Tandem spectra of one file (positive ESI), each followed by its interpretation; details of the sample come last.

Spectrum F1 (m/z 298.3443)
85.100 3
102.127 8 C6H16N+ loss of C14H28
130.159 3
184.204 2
186.220 82 C12H28N+ loss of C8H16
187.223 17
212.237 2
214.251 4 C14H32N+ loss of C6H12
215.252 3
298.344 100 C20H44N+ (precursor)
Interpretation: The ion is C20H44N+. Class: Organonitrogen compounds. Estimated probability 0.97. RT 12.2 min.

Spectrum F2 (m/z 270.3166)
102.128 4 C6H16N+ loss of C12H24
184.206 4 C12H26N+ loss of C6H14
186.222 44 C12H28N+ loss of C6H12
187.225 8
270.316 100 C18H40N+ (precursor)
Interpretation: The ion is C18H40N+. Class: Organonitrogen compounds. Estimated probability 1.00. RT 6.9 min.

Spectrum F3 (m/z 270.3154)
102.127 4 C6H16N+ loss of C12H24
184.204 5 C12H26N+ loss of C6H14
186.221 46 C12H28N+ loss of C6H12
187.223 6
270.314 100 C18H40N+ (precursor)
Interpretation: The ion is C18H40N+. Class: Organonitrogen compounds. Estimated probability 1.00. RT 13.8 min.

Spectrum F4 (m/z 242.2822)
91.870 2
100.112 5 C6H14N+ loss of C10H22
102.127 5 C6H16N+ loss of C10H20
130.160 2 C8H20N+ loss of C8H16
142.158 16 C9H20N+ loss of C7H16
143.160 2
156.172 2
158.189 23 C10H24N+ loss of C6H12
159.191 4
184.203 8
186.221 41 C12H28N+ loss of C4H8
187.223 7
198.219 9
242.282 100 C16H36N+ (precursor)
Interpretation: The ion is C16H36N+. Class: Organonitrogen compounds. Estimated probability 1.00. RT 12.8 min.
Chance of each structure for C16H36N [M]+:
dibutyl-ethyl-hexylazanium, CCCCCC[N+](CC)(CCCC)CCCC, p=0.18
none of these, p=0.82

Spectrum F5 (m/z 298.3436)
102.128 5 C6H16N+ loss of C14H28
114.125 2
130.162 2
184.204 5 C12H26N+ loss of C8H18
186.220 73 C12H28N+ loss of C8H16
187.223 11
214.252 3 C14H32N+ loss of C6H12
215.252 2
298.344 100 C20H44N+ (precursor)
Interpretation: The ion is C20H44N+. Estimated probability 0.97. RT 13.3 min.

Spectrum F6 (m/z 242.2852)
100.112 25 C6H14N+ loss of C10H22
101.115 8
128.145 6 C8H18N+ loss of C8H18
130.160 19 C8H20N+ loss of C8H16
142.159 100 C9H20N+ loss of C7H16
143.163 9
154.073 6
184.207 27 C12H26N+ loss of C4H10
186.222 34 C12H28N+ loss of C4H8
187.224 7
198.224 5
200.237 7
201.239 7
242.285 70 C16H36N+ (precursor)
Interpretation: C16H36N, seen as [M]+; assigned to Tetrabutylammonium, CCCC[N+](CCCC)(CCCC)CCCC. Estimated probability 0.92. RT 4.8 min.
Chance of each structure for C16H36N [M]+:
Tetrabutylammonium, CCCC[N+](CCCC)(CCCC)CCCC, p=0.92
none of these, p=0.08

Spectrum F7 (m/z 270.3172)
102.128 4 C6H16N+ loss of C12H24
184.206 5 C12H26N+ loss of C6H14
186.222 41 C12H28N+ loss of C6H12
187.226 6
270.316 100 C18H40N+ (precursor)
Interpretation: The ion is C18H40N+. Class: Organonitrogen compounds. Estimated probability 1.00. RT 7.5 min.

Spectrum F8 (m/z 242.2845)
100.112 8 C6H14N+ loss of C10H22
102.126 7 C6H16N+ loss of C10H20
114.127 2 C7H16N+ loss of C9H20
142.160 15 C9H20N+ loss of C7H16
143.164 4
156.175 4 C10H22N+ loss of C6H14
158.191 18 C10H24N+ loss of C6H12
159.197 4
184.206 5 C12H26N+ loss of C4H10
185.212 2
186.222 36 C12H28N+ loss of C4H8
187.225 7
198.221 6 C13H28N+ loss of C3H8
242.284 100 C16H36N+ (precursor)
Interpretation: The ion is C16H36N+. Estimated probability 1.00. RT 11.7 min.

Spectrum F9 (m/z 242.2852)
100.112 7 C6H14N+ loss of C10H22
101.112 3
102.129 6 C6H16N+ loss of C10H20
114.129 3 C7H16N+ loss of C9H20
116.143 3 C7H18N+ loss of C9H18
128.142 3 C8H18N+ loss of C8H18
142.160 9 C9H20N+ loss of C7H16
156.177 6
158.192 24 C10H24N+ loss of C6H12
184.208 6 C12H26N+ loss of C4H10
186.222 34 C12H28N+ loss of C4H8
187.226 7
198.223 13 C13H28N+ loss of C3H8
242.284 100 C16H36N+ (precursor)
Interpretation: The ion is C16H36N+. Class: Organonitrogen compounds. Estimated probability 1.00. RT 9.6 min.

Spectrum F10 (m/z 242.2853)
100.114 5 C6H14N+ loss of C10H22
102.130 2
114.127 3 C7H16N+ loss of C9H20
128.148 3
130.158 4 C8H20N+ loss of C8H16
142.161 14 C9H20N+ loss of C7H16
143.169 3
156.176 5 C10H22N+ loss of C6H14
158.190 28 C10H24N+ loss of C6H12
184.207 5 C12H26N+ loss of C4H10
186.222 43 C12H28N+ loss of C4H8
187.225 8
198.222 11 C13H28N+ loss of C3H8
242.285 100 C16H36N+ (precursor)
Interpretation: The ion is C16H36N+. Class: Organonitrogen compounds. Estimated probability 1.00. RT 9.6 min.
Chance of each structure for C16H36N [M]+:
dibutyl-ethyl-hexylazanium, CCCCCC[N+](CC)(CCCC)CCCC, p=0.18
none of these, p=0.82

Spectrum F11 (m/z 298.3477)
102.128 6 C6H16N+ loss of C14H28
103.130 2
130.160 10 C8H20N+ loss of C12H24
184.206 4 C12H26N+ loss of C8H18
186.222 75 C12H28N+ loss of C8H16
187.225 18
200.238 2
214.253 4 C14H32N+ loss of C6H12
298.348 100 C20H44N+ (precursor)
Interpretation: The ion is C20H44N+. Class: Organonitrogen compounds. Estimated probability 0.97. RT 11.1 min.

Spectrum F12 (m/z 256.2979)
84.958 3
98.966 3
102.125 2
115.967 3
117.068 2
130.158 2 C8H20N+ loss of C9H18
144.174 28 C9H22N+ loss of C8H16
145.177 9
172.204 4 C11H26N+ loss of C6H12
184.208 2 C12H26N+ loss of C5H12
186.220 9 C12H28N+ loss of C5H10
187.223 4
200.236 2
256.298 100 C17H38N+ (precursor)
Interpretation: The ion is C17H38N+. Class: Organonitrogen compounds. Estimated probability 1.00. RT 13.5 min.

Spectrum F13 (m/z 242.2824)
85.099 2
100.111 7 C6H14N+ loss of C10H22
102.127 4 C6H16N+ loss of C10H20
114.128 2 C7H16N+ loss of C9H20
142.158 14 C9H20N+ loss of C7H16
143.162 4
156.173 2
158.189 24 C10H24N+ loss of C6H12
159.192 5
184.204 5
186.220 51 C12H28N+ loss of C4H8
187.222 9
198.221 8 C13H28N+ loss of C3H8
242.282 100 C16H36N+ (precursor)
Interpretation: The ion is C16H36N+. Estimated probability 1.00. RT 12.8 min.
Chance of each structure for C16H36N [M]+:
dibutyl-ethyl-hexylazanium, CCCCCC[N+](CC)(CCCC)CCCC, p=0.18
none of these, p=0.82

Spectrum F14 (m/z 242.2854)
102.129 8 C6H16N+ loss of C10H20
156.175 3 C10H22N+ loss of C6H14
158.190 16 C10H24N+ loss of C6H12
159.194 2
184.206 6 C12H26N+ loss of C4H10
186.222 68 C12H28N+ loss of C4H8
187.226 13
242.285 100 C16H36N+ (precursor)
Interpretation: The ion is C16H36N+. Class: Organonitrogen compounds. Estimated probability 1.00. RT 5.4 min.

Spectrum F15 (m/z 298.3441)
85.101 2
102.128 5 C6H16N+ loss of C14H28
184.206 3
186.220 90 C12H28N+ loss of C8H16
187.224 10
214.251 4 C14H32N+ loss of C6H12
298.343 100
Interpretation: The ion is C20H44N+. Class: Organonitrogen compounds. Estimated probability 0.97. RT 13.2 min.

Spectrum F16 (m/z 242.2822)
100.112 6 C6H14N+ loss of C10H22
102.127 5 C6H16N+ loss of C10H20
130.159 3 C8H20N+ loss of C8H16
142.158 22 C9H20N+ loss of C7H16
143.161 2
156.174 2 C10H22N+ loss of C6H14
158.189 19 C10H24N+ loss of C6H12
159.193 3
184.206 6 C12H26N+ loss of C4H10
185.208 2
186.220 39 C12H28N+ loss of C4H8
187.223 6
198.220 3 C13H28N+ loss of C3H8
242.282 100 C16H36N+ (precursor)
Interpretation: The ion is C16H36N+. Estimated probability 1.00. RT 14.0 min.
Chance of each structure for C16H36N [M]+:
dibutyl-ethyl-hexylazanium, CCCCCC[N+](CC)(CCCC)CCCC, p=0.18
none of these, p=0.82

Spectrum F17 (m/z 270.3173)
102.128 4 C6H16N+ loss of C12H24
184.207 5 C12H26N+ loss of C6H14
186.223 46 C12H28N+ loss of C6H12
187.227 6
270.317 100 C18H40N+ (precursor)
Interpretation: The ion is C18H40N+. Class: Organonitrogen compounds. Estimated probability 1.00. RT 7.4 min.

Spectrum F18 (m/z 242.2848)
100.110 10 C6H14N+ loss of C10H22
102.129 8 C6H16N+ loss of C10H20
128.146 7
130.080 5
142.158 4 C9H20N+ loss of C7H16
156.178 7
158.190 22 C10H24N+ loss of C6H12
176.998 4
184.210 11
186.223 46 C12H28N+ loss of C4H8
187.223 4
188.231 6
198.221 17 C13H28N+ loss of C3H8
242.285 100 C16H36N+ (precursor)
Interpretation: The ion is C16H36N+. Estimated probability 0.93. RT 8.6 min.

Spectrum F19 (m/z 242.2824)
49.076 1
86.943 1
100.110 7 C6H14N+ loss of C10H22
102.127 3 C6H16N+ loss of C10H20
142.158 19 C9H20N+ loss of C7H16
143.163 4
156.179 2
158.189 19 C10H24N+ loss of C6H12
159.193 3
184.204 9 C12H26N+ loss of C4H10
186.220 35 C12H28N+ loss of C4H8
187.222 5
198.219 3
242.282 100 C16H36N+ (precursor)
Interpretation: The ion is C16H36N+. Class: Organonitrogen compounds. Estimated probability 1.00. RT 13.3 min.
Chance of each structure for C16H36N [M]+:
dibutyl-ethyl-hexylazanium, CCCCCC[N+](CC)(CCCC)CCCC, p=0.18
none of these, p=0.82

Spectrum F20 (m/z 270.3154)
102.127 5 C6H16N+ loss of C12H24
184.205 5 C12H26N+ loss of C6H14
186.221 50 C12H28N+ loss of C6H12
187.223 6
270.314 100 C18H40N+ (precursor)
Interpretation: The ion is C18H40N+. Class: Organonitrogen compounds. Estimated probability 1.00. RT 12.7 min.

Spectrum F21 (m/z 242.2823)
100.110 9
102.128 5 C6H16N+ loss of C10H20
128.138 2
130.157 2
131.160 2
142.159 19 C9H20N+ loss of C7H16
156.172 5
158.189 26 C10H24N+ loss of C6H12
159.192 4
184.205 6 C12H26N+ loss of C4H10
186.220 53 C12H28N+ loss of C4H8
187.225 8
198.222 8 C13H28N+ loss of C3H8
242.282 100 C16H36N+ (precursor)
Interpretation: The ion is C16H36N+. Estimated probability 1.00. RT 13.8 min.
Chance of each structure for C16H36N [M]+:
dibutyl-ethyl-hexylazanium, CCCCCC[N+](CC)(CCCC)CCCC, p=0.18
none of these, p=0.82

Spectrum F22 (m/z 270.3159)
93.070 4
107.084 5
117.007 5
134.972 4
154.907 4
159.061 4
168.942 4
175.181 5
184.205 11 C12H26N+ loss of C6H14
186.220 69 C12H28N+ loss of C6H12
187.222 9
209.072 5
210.103 5
270.316 100 C18H40N+ (precursor)
Interpretation: The ion is C18H40N+. Estimated probability 0.96. RT 4.0 min.

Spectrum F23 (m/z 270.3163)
100.112 1
102.129 5 C6H16N+ loss of C12H24
158.189 1
184.206 5 C12H26N+ loss of C6H14
186.222 45 C12H28N+ loss of C6H12
187.225 6
270.316 100 C18H40N+ (precursor)
Interpretation: The ion is C18H40N+. Class: Organonitrogen compounds. Estimated probability 1.00. RT 6.9 min.

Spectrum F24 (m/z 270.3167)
100.112 1
102.128 3 C6H16N+ loss of C12H24
184.207 3 C12H26N+ loss of C6H14
186.222 35 C12H28N+ loss of C6H12
187.226 5
270.316 100 C18H40N+ (precursor)
Interpretation: The ion is C18H40N+. Class: Organonitrogen compounds. Estimated probability 1.00. RT 8.0 min.

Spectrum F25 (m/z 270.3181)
100.113 1
102.128 4 C6H16N+ loss of C12H24
184.206 4 C12H26N+ loss of C6H14
185.210 1
186.223 47 C12H28N+ loss of C6H12
187.226 6
270.317 100 C18H40N+ (precursor)
Interpretation: The ion is C18H40N+. Class: Organonitrogen compounds. Estimated probability 1.00. RT 9.5 min.

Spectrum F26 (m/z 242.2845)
102.127 7 C6H16N+ loss of C10H20
117.974 3
133.981 3
142.159 15 C9H20N+ loss of C7H16
150.101 3
156.175 4 C10H22N+ loss of C6H14
158.191 25 C10H24N+ loss of C6H12
169.025 3
184.202 8
185.208 3
186.223 59 C12H28N+ loss of C4H8
187.229 4
198.221 13 C13H28N+ loss of C3H8
242.285 100 C16H36N+ (precursor)
Interpretation: The ion is C16H36N+. Estimated probability 1.00. RT 9.1 min.
Chance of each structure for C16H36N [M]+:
dibutyl-ethyl-hexylazanium, CCCCCC[N+](CC)(CCCC)CCCC, p=0.18
none of these, p=0.82

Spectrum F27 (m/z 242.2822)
100.112 4 C6H14N+ loss of C10H22
102.127 5 C6H16N+ loss of C10H20
114.128 4 C7H16N+ loss of C9H20
130.155 2
142.158 19 C9H20N+ loss of C7H16
143.162 5
156.172 4
158.189 28 C10H24N+ loss of C6H12
159.191 2
184.204 11 C12H26N+ loss of C4H10
186.220 52 C12H28N+ loss of C4H8
187.225 10
198.219 8
242.281 100
Interpretation: The ion is C16H36N+. Class: Organonitrogen compounds. Estimated probability 1.00. RT 13.9 min.
Chance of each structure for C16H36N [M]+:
dibutyl-ethyl-hexylazanium, CCCCCC[N+](CC)(CCCC)CCCC, p=0.18
none of these, p=0.82

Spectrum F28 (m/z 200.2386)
85.100 1
114.127 3 C7H16N+ loss of C6H14
116.143 27 C7H18N+ loss of C6H12
117.145 3
200.236 100
Interpretation: The ion is C13H30N+. Class: Organonitrogen compounds. Estimated probability 1.00. RT 12.6 min.

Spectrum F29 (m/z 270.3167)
93.070 1
102.128 7 C6H16N+ loss of C12H24
105.031 1
158.191 6 C10H24N+ loss of C8H16
183.089 1
184.206 5 C12H26N+ loss of C6H14
186.222 50 C12H28N+ loss of C6H12
187.226 5
214.250 2
270.315 100 C18H40N+ (precursor)
Interpretation: The ion is C18H40N+. Estimated probability 1.00. RT 5.8 min.

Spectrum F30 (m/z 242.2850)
100.112 2
102.129 6 C6H16N+ loss of C10H20
142.161 1
158.191 12 C10H24N+ loss of C6H12
184.207 3 C12H26N+ loss of C4H10
186.222 57 C12H28N+ loss of C4H8
187.225 10
242.284 100 C16H36N+ (precursor)
Interpretation: The ion is C16H36N+. Estimated probability 1.00. RT 5.4 min.
Chance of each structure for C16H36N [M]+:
dibutyl-ethyl-hexylazanium, CCCCCC[N+](CC)(CCCC)CCCC, p=0.18
none of these, p=0.82

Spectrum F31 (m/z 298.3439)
102.127 7 C6H16N+ loss of C14H28
130.159 3
184.205 4 C12H26N+ loss of C8H18
186.221 79 C12H28N+ loss of C8H16
187.223 12
200.236 2
214.251 4 C14H32N+ loss of C6H12
298.344 100 C20H44N+ (precursor)
Interpretation: The ion is C20H44N+. Class: Organonitrogen compounds. Estimated probability 0.97. RT 14.0 min.

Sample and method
MS platform: maXis
Run type: blank
Dataset: Cave Bacteria Metabolic Profiling
Tags: Cave Bacteria
